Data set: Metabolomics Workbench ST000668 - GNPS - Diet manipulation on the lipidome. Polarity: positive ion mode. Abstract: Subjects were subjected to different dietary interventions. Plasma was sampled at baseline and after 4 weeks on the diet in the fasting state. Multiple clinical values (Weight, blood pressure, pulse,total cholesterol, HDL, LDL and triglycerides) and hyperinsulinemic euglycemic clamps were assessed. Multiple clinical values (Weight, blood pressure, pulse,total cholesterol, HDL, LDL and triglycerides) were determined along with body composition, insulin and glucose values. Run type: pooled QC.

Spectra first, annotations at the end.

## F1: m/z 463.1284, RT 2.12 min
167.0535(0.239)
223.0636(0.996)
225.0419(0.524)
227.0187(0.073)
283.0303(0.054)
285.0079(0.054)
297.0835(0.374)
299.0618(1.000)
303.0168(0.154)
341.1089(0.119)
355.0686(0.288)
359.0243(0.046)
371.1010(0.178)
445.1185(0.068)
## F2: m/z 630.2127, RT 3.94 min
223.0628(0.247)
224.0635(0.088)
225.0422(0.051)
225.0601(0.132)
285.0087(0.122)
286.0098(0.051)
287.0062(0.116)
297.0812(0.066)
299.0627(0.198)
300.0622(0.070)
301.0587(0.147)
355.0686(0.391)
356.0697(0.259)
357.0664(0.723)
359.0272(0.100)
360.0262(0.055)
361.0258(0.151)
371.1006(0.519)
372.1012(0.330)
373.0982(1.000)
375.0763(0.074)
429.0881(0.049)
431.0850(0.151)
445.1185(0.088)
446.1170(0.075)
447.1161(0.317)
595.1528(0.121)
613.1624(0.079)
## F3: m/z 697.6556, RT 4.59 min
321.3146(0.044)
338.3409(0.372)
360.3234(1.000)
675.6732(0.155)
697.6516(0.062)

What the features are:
F1 (463.1284): Composition C23H22F3N2O3S+; not identified further. Estimated probability 0.92.
Fragment ions: 445.1185 C23H20F3N2O2S+ (loss of H2O); 355.0686 C19H10F3N2O2+; 299.0618 C16H9F2N2O2+; 167.0535 C6H12FO2S+
F2 (630.2127): Unassigned.
F3 (697.6556): Composition C44H86N2NaO2+; not identified further. Estimated probability 0.94.
Fragment ions: 697.6516 precursor; 360.3234 C22H43NNaO+; 338.3409 C22H44NO+; 321.3146 C22H41O+
